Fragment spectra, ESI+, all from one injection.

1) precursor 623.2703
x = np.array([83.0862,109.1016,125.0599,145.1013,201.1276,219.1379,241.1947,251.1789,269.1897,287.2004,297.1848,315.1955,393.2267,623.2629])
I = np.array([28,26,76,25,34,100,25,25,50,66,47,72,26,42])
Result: Best ion formula, uncertain: C31H43O13+. tR 370 s.
Annotated peaks: 393.2267: C22H33O6+; 315.1955: C20H27O3+; 297.1848: C20H25O2+; 287.2004: C19H27O2+; 269.1897: C19H25O+; 251.1789: C19H23+; 241.1947: C18H25+; 219.1379: C14H19O2+; 201.1276: C14H17O+; 145.1013: C11H13+; 125.0599: C7H9O2+; 109.1016: C8H13+; 83.0862: C6H11+

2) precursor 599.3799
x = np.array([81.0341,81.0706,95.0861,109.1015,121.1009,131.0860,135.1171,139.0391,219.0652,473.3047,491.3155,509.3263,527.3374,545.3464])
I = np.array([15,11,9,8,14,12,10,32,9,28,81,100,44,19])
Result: Ion C32H55O10+, likely [M+H]+ of C32H54O10; structure open. tR 373 s.
Annotated peaks: 545.3464: C32H49O7+ (loss of 3 H2O); 527.3374: C32H47O6+ (loss of H8O4); 509.3263: C32H45O5+ (loss of H10O5); 219.0652: C12H11O4+; 139.0391: C7H7O3+; 135.1171: C10H15+; 131.0860: C10H11+; 121.1009: C9H13+; 109.1015: C8H13+; 95.0861: C7H11+; 81.0706: C6H9+; 81.0341: C5H5O+

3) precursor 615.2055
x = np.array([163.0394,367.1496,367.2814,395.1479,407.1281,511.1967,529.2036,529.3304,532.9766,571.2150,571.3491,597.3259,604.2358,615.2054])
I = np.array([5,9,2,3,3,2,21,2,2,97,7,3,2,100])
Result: Ion C29H36NaO13+, likely [M+Na]+ of C29H36O13; structure open. tR 374 s.
Annotated peaks: 615.2054: C29H36NaO13+ precursor; 571.2150: C28H36NaO11+ (loss of CO2); 529.2036: C26H34NaO10+ (loss of C3H2O3); 163.0394: C9H7O3+

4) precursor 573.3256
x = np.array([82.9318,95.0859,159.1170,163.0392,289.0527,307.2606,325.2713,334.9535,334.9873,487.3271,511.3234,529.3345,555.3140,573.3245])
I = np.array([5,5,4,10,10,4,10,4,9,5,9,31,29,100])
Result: Formula C27H50O11 ([M+Na]+), rings plus double bonds: 3. No structure assigned. tR 376 s.
Annotated peaks: 573.3245: C27H50NaO11+ precursor; 555.3140: C27H48NaO10+ (loss of H2O); 529.3345: C26H50NaO9+ (loss of CO2); 511.3234: C26H48NaO8+ (loss of CH2O3); 487.3271: C26H47O8+ (loss of CH3NaO3); 325.2713: C18H38NaO3+; 307.2606: C18H36NaO2+; 289.0527: C9H14NaO9+; 163.0392: C9H7O3+; 159.1170: C12H15+; 95.0859: C7H11+

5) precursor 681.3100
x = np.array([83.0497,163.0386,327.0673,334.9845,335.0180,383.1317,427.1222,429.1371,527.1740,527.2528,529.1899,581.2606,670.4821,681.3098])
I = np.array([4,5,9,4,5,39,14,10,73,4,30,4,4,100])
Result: Ion C32H50NaO14+, likely [M+Na]+ of C32H50O14; structure open. tR 381 s.
Annotated peaks: 681.3098: C32H50NaO14+ precursor; 581.2606: C29H41O12+ (loss of C3H9NaO2); 529.1899: C22H34NaO13+ (loss of C10H16O); 527.1740: C22H32NaO13+ (loss of C10H18O); 429.1371: C17H26NaO11+; 427.1222: C17H24NaO11+; 383.1317: C16H24NaO9+; 163.0386: C9H7O3+; 83.0497: C5H7O+

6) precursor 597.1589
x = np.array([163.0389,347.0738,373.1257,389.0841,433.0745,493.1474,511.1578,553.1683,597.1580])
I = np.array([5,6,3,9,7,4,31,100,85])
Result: Ion C28H30NaO13+, likely [M+Na]+ of C28H30O13; structure open. Likely class: Organooxygen compounds. tR 381 s.
Annotated peaks: 597.1580: C28H30NaO13+ precursor; 553.1683: C27H30NaO11+ (loss of CO2); 511.1578: C25H28NaO10+ (loss of C3H2O3); 433.0745: C18H18NaO11+ (loss of C10H12O2); 389.0841: C17H18NaO9+; 347.0738: C15H16NaO8+; 163.0389: C9H7O3+

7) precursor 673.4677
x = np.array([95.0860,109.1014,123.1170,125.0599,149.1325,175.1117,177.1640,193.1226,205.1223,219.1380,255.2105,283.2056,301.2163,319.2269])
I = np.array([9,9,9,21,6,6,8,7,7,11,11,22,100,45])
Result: The ion is C40H65O8+. Likely class: Prenol lipids. tR 382 s.
Annotated peaks: 319.2269: C20H31O3+; 301.2163: C20H29O2+; 283.2056: C20H27O+; 255.2105: C19H27+; 219.1380: C14H19O2+; 205.1223: C13H17O2+; 193.1226: C12H17O2+; 177.1640: C13H21+; 175.1117: C12H15O+; 149.1325: C11H17+; 125.0599: C7H9O2+; 123.1170: C9H15+; 109.1014: C8H13+; 95.0860: C7H11+

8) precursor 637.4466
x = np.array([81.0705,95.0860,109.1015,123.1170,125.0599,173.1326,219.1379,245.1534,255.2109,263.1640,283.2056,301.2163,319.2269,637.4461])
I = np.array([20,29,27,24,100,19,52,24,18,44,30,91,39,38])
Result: The ion is C40H61O6+. tR 382 s.
Annotated peaks: 637.4461: C40H61O6+ precursor; 319.2269: C20H31O3+; 301.2163: C20H29O2+; 283.2056: C20H27O+; 263.1640: C16H23O3+; 255.2109: C19H27+; 245.1534: C16H21O2+; 219.1379: C14H19O2+; 173.1326: C13H17+; 125.0599: C7H9O2+; 123.1170: C9H15+; 109.1015: C8H13+; 95.0860: C7H11+; 81.0705: C6H9+

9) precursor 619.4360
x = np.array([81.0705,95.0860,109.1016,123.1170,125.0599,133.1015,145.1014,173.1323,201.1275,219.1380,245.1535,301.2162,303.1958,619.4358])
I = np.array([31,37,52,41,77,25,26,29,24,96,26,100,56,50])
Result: Best ion formula, uncertain: C40H59O5+. tR 382 s.
Annotated peaks: 619.4358: C40H59O5+ precursor; 303.1958: C19H27O3+; 301.2162: C20H29O2+; 245.1535: C16H21O2+; 219.1380: C14H19O2+; 201.1275: C14H17O+; 173.1323: C13H17+; 145.1014: C11H13+; 133.1015: C10H13+; 125.0599: C7H9O2+; 123.1170: C9H15+; 109.1016: C8H13+; 95.0860: C7H11+; 81.0705: C6H9+

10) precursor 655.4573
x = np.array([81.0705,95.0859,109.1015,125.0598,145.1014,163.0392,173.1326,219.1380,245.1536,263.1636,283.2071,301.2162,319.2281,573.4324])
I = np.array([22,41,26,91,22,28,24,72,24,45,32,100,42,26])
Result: Best ion formula, uncertain: C40H63O7+. tR 383 s.
Annotated peaks: 573.4324: C39H57O3+ (loss of CH6O4); 319.2281: C20H31O3+; 301.2162: C20H29O2+; 283.2071: C20H27O+; 263.1636: C16H23O3+; 245.1536: C16H21O2+; 219.1380: C14H19O2+; 173.1326: C13H17+; 163.0392: C9H7O3+; 145.1014: C11H13+; 125.0598: C7H9O2+; 109.1015: C8H13+; 95.0859: C7H11+; 81.0705: C6H9+

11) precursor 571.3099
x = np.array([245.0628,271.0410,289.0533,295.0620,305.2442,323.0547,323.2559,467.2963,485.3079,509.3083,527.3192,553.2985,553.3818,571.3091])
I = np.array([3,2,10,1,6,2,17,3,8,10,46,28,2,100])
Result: Ion C27H48NaO11+, likely [M+Na]+ of C27H48O11; structure open. tR 385 s.
Annotated peaks: 571.3091: C27H48NaO11+ precursor; 553.2985: C27H46NaO10+ (loss of H2O); 527.3192: C26H48NaO9+ (loss of CO2); 509.3083: C26H46NaO8+ (loss of CH2O3); 485.3079: C24H46NaO8+ (loss of C3H2O3); 323.2559: C18H36NaO3+; 289.0533: C9H14NaO9+; 245.0628: C8H14NaO7+

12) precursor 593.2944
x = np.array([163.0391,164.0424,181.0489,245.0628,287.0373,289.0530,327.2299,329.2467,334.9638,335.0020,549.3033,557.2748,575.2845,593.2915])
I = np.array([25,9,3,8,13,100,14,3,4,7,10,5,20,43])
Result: Ion C29H46NaO11+, likely [M+Na]+ of C29H46O11; structure open. Likely class: Prenol lipids. tR 388 s.
Annotated peaks: 593.2915: C29H46NaO11+ precursor; 575.2845: C29H44NaO10+ (loss of H2O); 549.3033: C28H46NaO9+ (loss of CO2); 327.2299: C20H32NaO2+; 289.0530: C9H14NaO9+; 287.0373: C9H12NaO9+; 245.0628: C8H14NaO7+; 163.0391: C9H7O3+

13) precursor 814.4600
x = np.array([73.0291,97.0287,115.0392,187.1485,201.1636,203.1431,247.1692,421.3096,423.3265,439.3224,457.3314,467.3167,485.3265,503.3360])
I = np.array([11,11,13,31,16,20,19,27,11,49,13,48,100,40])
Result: Ion C41H68NO15+, likely [M+NH4]+ of C41H64O15; structure open. Likely class: Prenol lipids. tR 392 s.
Annotated peaks: 503.3360: C30H47O6+; 485.3265: C30H45O5+; 467.3167: C30H43O4+; 457.3314: C29H45O4+; 439.3224: C29H43O3+; 423.3265: C29H43O2+; 421.3096: C29H41O2+; 247.1692: C16H23O2+; 203.1431: C14H19O+; 201.1636: C15H21+; 187.1485: C14H19+; 115.0392: C5H7O3+; 97.0287: C5H5O2+; 73.0291: C3H5O2+

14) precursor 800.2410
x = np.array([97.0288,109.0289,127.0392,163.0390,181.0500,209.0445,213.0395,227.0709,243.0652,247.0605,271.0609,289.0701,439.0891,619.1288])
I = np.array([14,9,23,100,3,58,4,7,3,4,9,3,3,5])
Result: Ion C38H42NO18+, likely [M+NH4]+ of C38H38O18; structure open. tR 397 s.
Annotated peaks: 619.1288: C28H27O16+ (loss of C10H15NO2); 271.0609: C15H11O5+; 247.0605: C13H11O5+; 227.0709: C14H11O3+; 209.0445: C10H9O5+; 163.0390: C9H7O3+; 127.0392: C6H7O3+; 109.0289: C6H5O2+; 97.0288: C5H5O2+

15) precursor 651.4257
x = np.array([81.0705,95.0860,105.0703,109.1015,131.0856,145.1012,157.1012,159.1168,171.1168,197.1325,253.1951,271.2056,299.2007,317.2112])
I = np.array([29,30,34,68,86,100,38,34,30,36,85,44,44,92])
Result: The ion is C40H59O7+. This ion alone may not settle the call. tR 402 s.
Annotated peaks: 317.2112: C20H29O3+; 299.2007: C20H27O2+; 271.2056: C19H27O+; 253.1951: C19H25+; 197.1325: C15H17+; 171.1168: C13H15+; 159.1168: C12H15+; 157.1012: C12H13+; 145.1012: C11H13+; 131.0856: C10H11+; 109.1015: C8H13+; 105.0703: C8H9+; 95.0860: C7H11+; 81.0705: C6H9+

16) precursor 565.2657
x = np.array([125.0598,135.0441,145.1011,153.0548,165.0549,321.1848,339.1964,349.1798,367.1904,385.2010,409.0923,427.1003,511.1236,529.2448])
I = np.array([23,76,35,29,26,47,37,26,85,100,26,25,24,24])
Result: The ion is C29H41O11+. tR 407 s.
Annotated peaks: 529.2448: C29H37O9+ (loss of 2 H2O); 385.2010: C23H29O5+ (loss of C6H12O6); 367.1904: C23H27O4+ (loss of C6H14O7); 339.1964: C22H27O3+; 321.1848: C22H25O2+; 165.0549: C9H9O3+; 153.0548: C8H9O3+; 145.1011: C11H13+; 135.0441: C8H7O2+; 125.0598: C7H9O2+

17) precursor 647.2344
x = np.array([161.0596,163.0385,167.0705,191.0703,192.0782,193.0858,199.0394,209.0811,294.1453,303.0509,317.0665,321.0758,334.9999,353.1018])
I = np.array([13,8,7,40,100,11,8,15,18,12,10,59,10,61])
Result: The ion is C32H39O14+. tR 409 s.
Annotated peaks: 353.1018: C20H17O6+; 321.0758: C19H13O5+; 317.0665: C16H13O7+; 303.0509: C15H11O7+; 209.0811: C11H13O4+; 199.0394: C12H7O3+; 193.0858: C11H13O3+; 192.0782: C11H12O3+•; 191.0703: C11H11O3+; 167.0705: C9H11O3+; 163.0385: C9H7O3+; 161.0596: C10H9O2+

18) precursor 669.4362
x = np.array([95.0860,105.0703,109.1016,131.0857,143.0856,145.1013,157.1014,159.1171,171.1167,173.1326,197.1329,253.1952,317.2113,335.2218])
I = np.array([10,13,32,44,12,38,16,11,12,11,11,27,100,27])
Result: The ion is C40H61O8+. tR 411 s.
Annotated peaks: 335.2218: C20H31O4+; 317.2113: C20H29O3+; 253.1952: C19H25+; 197.1329: C15H17+; 173.1326: C13H17+; 171.1167: C13H15+; 159.1171: C12H15+; 157.1014: C12H13+; 145.1013: C11H13+; 143.0856: C11H11+; 131.0857: C10H11+; 109.1016: C8H13+; 105.0703: C8H9+; 95.0860: C7H11+

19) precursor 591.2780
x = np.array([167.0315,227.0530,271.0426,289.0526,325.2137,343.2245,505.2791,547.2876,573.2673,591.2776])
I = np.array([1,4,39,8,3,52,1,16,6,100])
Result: Ion C29H44NaO11+, likely [M+Na]+ of C29H44O11; structure open. tR 412 s.
Annotated peaks: 591.2776: C29H44NaO11+ precursor; 573.2673: C29H42NaO10+ (loss of H2O); 547.2876: C28H44NaO9+ (loss of CO2); 343.2245: C20H32NaO3+; 325.2137: C20H30NaO2+; 289.0526: C9H14NaO9+; 271.0426: C9H12NaO8+; 227.0530: C8H12NaO6+

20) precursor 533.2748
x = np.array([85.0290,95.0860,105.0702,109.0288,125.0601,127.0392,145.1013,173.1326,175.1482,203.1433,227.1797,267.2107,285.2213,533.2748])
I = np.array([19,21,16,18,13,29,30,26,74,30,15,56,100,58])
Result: The ion is C29H41O9+. tR 412 s.
Annotated peaks: 533.2748: C29H41O9+ precursor; 285.2213: C20H29O+; 267.2107: C20H27+; 227.1797: C17H23+; 203.1433: C14H19O+; 175.1482: C13H19+; 173.1326: C13H17+; 145.1013: C11H13+; 127.0392: C6H7O3+; 125.0601: C7H9O2+; 109.0288: C6H5O2+; 105.0702: C8H9+; 95.0860: C7H11+; 85.0290: C4H5O2+

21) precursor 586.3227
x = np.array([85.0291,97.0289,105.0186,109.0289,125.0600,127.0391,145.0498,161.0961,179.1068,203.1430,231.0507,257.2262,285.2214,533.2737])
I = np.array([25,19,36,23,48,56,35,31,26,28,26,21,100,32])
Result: Ion C29H48NO11+, likely [M+NH4]+ of C29H44O11; structure open. tR 412 s.
Annotated peaks: 533.2737: C29H41O9+ (loss of 2 H2O + NH3); 285.2214: C20H29O+; 257.2262: C19H29+; 231.0507: C9H11O7+; 203.1430: C14H19O+; 179.1068: C11H15O2+; 161.0961: C11H13O+; 145.0498: C6H9O4+; 127.0391: C6H7O3+; 125.0600: C7H9O2+; 109.0289: C6H5O2+; 105.0186: C3H5O4+; 97.0289: C5H5O2+; 85.0291: C4H5O2+

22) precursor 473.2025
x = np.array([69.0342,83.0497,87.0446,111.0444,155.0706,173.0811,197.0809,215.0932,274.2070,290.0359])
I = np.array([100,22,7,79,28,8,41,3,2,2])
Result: The ion is C22H33O11+. This ion alone may not settle the call. tR 418 s.
Annotated peaks: 197.0809: C10H13O4+; 173.0811: C8H13O4+; 155.0706: C8H11O3+; 111.0444: C6H7O2+; 87.0446: C4H7O2+; 83.0497: C5H7O+; 69.0342: C4H5O+

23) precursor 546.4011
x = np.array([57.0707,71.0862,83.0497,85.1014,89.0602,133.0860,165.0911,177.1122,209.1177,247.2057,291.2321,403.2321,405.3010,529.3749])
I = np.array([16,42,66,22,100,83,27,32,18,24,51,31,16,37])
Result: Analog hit: Nonoxynol-9 | CCCCCCCCCc1ccc(OCCOCCOCCOCCOCCOCCOCCOCCOCCO)cc1 | [M+NH4]+ | delta -88.0524 | -C4H8O2. Ion C29H56NO8+, neutral C29H52O8. The formula is firmer than the structure. tR 439 s.
Annotated peaks: 529.3749: C29H53O8+ (loss of NH3); 403.2321: C20H35O8+ (loss of C9H21N); 291.2321: C19H31O2+; 247.2057: C17H27O+; 209.1177: C12H17O3+; 165.0911: C10H13O2+; 85.1014: C6H13+; 71.0862: C5H11+; 57.0707: C4H9+

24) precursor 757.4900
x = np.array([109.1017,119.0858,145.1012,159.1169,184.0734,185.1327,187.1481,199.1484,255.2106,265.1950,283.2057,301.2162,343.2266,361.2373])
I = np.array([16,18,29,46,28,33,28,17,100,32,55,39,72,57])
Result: The ion is C44H69O10+. Likely class: Prenol lipids. tR 439 s.
Annotated peaks: 361.2373: C22H33O4+; 343.2266: C22H31O3+; 301.2162: C20H29O2+; 283.2057: C20H27O+; 265.1950: C20H25+; 255.2106: C19H27+; 199.1484: C15H19+; 187.1481: C14H19+; 185.1327: C14H17+; 184.0734: C9H12O4+•; 159.1169: C12H15+; 145.1012: C11H13+; 119.0858: C9H11+; 109.1017: C8H13+

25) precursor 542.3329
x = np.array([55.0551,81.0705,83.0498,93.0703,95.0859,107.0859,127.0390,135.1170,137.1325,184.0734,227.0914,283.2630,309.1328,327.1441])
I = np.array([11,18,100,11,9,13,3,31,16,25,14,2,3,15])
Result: Ion C28H48NO9+, likely [M+NH4]+ of C28H44O9; structure open. Likely class: Saccharolipids. tR 452 s.
Annotated peaks: 327.1441: C16H23O7+; 227.0914: C11H15O5+; 184.0734: C9H12O4+•; 137.1325: C10H17+; 135.1170: C10H15+; 107.0859: C8H11+; 95.0859: C7H11+; 93.0703: C7H9+; 83.0498: C5H7O+; 81.0705: C6H9+; 55.0551: C4H7+

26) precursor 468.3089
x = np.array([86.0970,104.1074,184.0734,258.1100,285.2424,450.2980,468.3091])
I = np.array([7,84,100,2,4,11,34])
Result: Fragments are those of a lysophosphatidylcholine. Mass fits LPC 14:0, C22H46NO7P, as [M+H]+. tR 454 s.
Annotated peaks: 468.3091: C22H47NO7P+ precursor; 450.2980: C22H45NO6P+ (loss of H2O); 184.0734: C5H15NO4P+; 104.1074: C5H14NO+; 86.0970: C5H12N+

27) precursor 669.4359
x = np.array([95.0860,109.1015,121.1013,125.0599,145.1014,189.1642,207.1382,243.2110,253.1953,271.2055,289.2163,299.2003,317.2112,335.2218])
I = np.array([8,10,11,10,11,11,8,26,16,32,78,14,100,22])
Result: The ion is C40H61O8+. tR 458 s.
Annotated peaks: 335.2218: C20H31O4+; 317.2112: C20H29O3+; 299.2003: C20H27O2+; 289.2163: C19H29O2+; 271.2055: C19H27O+; 253.1953: C19H25+; 243.2110: C18H27+; 207.1382: C13H19O2+; 189.1642: C14H21+; 145.1014: C11H13+; 125.0599: C7H9O2+; 121.1013: C9H13+; 109.1015: C8H13+; 95.0860: C7H11+

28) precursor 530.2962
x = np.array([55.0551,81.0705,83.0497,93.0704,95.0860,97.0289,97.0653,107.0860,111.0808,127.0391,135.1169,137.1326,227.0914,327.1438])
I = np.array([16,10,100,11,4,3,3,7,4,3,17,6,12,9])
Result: Ion C26H44NO10+, likely [M+NH4]+ of C26H40O10; structure open. Likely class: Saccharolipids. tR 459 s.
Candidates for C26H40O10 [M+NH4]+, with the chance of each: C=CC(C)(CCC(OO)C(=C)C)OC1OC(CO)C(OC(=O)C(C)=CC)C(OC(=O)C(C)=CC)C1O (8%); C=CC(C)(CC=CC(C)(C)OO)OC1OC(CO)C(OC(=O)C(C)=CC)C(OC(=O)C(C)=CC)C1O (3%); other (89%)
Annotated peaks: 327.1438: C16H23O7+; 227.0914: C11H15O5+; 137.1326: C10H17+; 135.1169: C10H15+; 107.0860: C8H11+; 95.0860: C7H11+; 93.0704: C7H9+; 83.0497: C5H7O+; 81.0705: C6H9+; 55.0551: C4H7+

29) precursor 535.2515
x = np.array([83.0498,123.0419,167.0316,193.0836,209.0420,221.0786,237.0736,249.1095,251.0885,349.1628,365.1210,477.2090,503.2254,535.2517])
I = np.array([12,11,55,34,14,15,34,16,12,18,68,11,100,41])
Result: Ion C26H40NaO10+, likely [M+Na]+ of C26H40O10; structure open. tR 460 s.
Annotated peaks: 535.2517: C26H40NaO10+ precursor; 503.2254: C25H36NaO9+ (loss of CH4O); 477.2090: C23H34NaO9+ (loss of C3H6O); 365.1210: C16H22NaO8+ (loss of C10H18O2); 349.1628: C17H26NaO6+ (loss of C9H14O4); 251.0885: C11H16NaO5+; 249.1095: C12H18NaO4+; 237.0736: C10H14NaO5+; 221.0786: C10H14NaO4+; 209.0420: C8H10NaO5+; 193.0836: C9H14NaO3+; 167.0316: C6H8NaO4+; 123.0419: C5H8NaO2+; 83.0498: C5H7O+

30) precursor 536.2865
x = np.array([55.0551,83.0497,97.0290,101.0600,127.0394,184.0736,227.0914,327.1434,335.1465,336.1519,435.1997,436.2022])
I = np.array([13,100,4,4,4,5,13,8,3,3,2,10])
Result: Ion C28H42NO9+, likely [M+NH4]+ of C28H38O9; structure open. tR 467 s.
Annotated peaks: 327.1434: C16H23O7+; 227.0914: C11H15O5+; 101.0600: C5H9O2+; 97.0290: C5H5O2+; 83.0497: C5H7O+; 55.0551: C4H7+

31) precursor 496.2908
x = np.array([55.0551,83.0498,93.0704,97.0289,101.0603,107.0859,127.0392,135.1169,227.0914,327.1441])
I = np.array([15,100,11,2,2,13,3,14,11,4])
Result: Ion C26H42NO8+, likely [M+NH4]+ of C26H38O8; structure open. Likely class: Prenol lipids. tR 482 s.
Candidates for C26H38O8 [M+NH4]+, with the chance of each: CC=C(C)C(=O)OC1C(CO)OC(OC(C)(C)C2C=CC(C)=CC2)C(O)C1OC(=O)C(C)=CC (in silico) (12%); other (88%)
Annotated peaks: 327.1441: C16H23O7+ (loss of C10H19NO); 227.0914: C11H15O5+; 135.1169: C10H15+; 107.0859: C8H11+; 93.0704: C7H9+; 83.0498: C5H7O+; 55.0551: C4H7+

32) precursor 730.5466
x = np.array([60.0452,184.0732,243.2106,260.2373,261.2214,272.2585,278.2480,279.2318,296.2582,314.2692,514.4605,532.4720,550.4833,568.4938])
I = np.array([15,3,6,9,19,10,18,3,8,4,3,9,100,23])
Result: Ion C40H76NO10+, likely [M+H]+ of C40H75NO10; structure open. Likely class: Sphingolipids. tR 482 s.
Annotated peaks: 568.4938: C34H66NO5+ (loss of C6H10O5); 550.4833: C34H64NO4+ (loss of C6H12O6); 532.4720: C34H62NO3+ (loss of C6H14O7); 296.2582: C18H34NO2+; 278.2480: C18H32NO+; 272.2585: C16H34NO2+; 261.2214: C18H29O+; 260.2373: C18H30N+; 243.2106: C18H27+; 60.0452: C2H6NO+

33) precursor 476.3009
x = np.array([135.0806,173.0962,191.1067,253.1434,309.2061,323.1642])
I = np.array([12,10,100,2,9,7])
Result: The ion is C27H42NO6+. tR 484 s.
Annotated peaks: 309.2061: C18H29O4+ (loss of C9H13NO2); 191.1067: C12H15O2+; 173.0962: C12H13O+; 135.0806: C9H11O+

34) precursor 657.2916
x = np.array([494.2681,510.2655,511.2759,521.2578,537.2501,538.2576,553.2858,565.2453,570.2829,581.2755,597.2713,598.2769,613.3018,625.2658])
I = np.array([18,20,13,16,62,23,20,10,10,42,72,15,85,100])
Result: Ion C36H41N4O8+, likely [M+H]+ of C36H40N4O8; structure open. tR 485 s.
Annotated peaks: 625.2658: C35H37N4O7+ (loss of CH4O); 613.3018: C35H41N4O6+ (loss of CO2); 597.2713: C34H37N4O6+ (loss of C2H4O2); 581.2755: C34H37N4O5+ (loss of C2H4O3); 565.2453: C33H33N4O5+ (loss of C3H8O3); 521.2578: C34H35NO4+•; 510.2655: C33H36NO4+ (loss of C3H5N3O4)

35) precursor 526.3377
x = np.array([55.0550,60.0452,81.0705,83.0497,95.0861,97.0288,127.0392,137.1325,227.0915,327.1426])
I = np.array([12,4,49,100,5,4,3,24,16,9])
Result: Ion C28H48NO8+, likely [M+NH4]+ of C28H44O8; structure open. tR 486 s.
Annotated peaks: 227.0915: C11H15O5+; 137.1325: C10H17+; 95.0861: C7H11+; 83.0497: C5H7O+; 81.0705: C6H9+; 55.0550: C4H7+

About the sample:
Source: Euthamia graminifolia
Mass spectrometer: Orbitrap Fusion
Setting: botanical garden, adult live plants
Material: flower
Dataset: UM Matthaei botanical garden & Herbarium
Tags: Plant peptides
Accession: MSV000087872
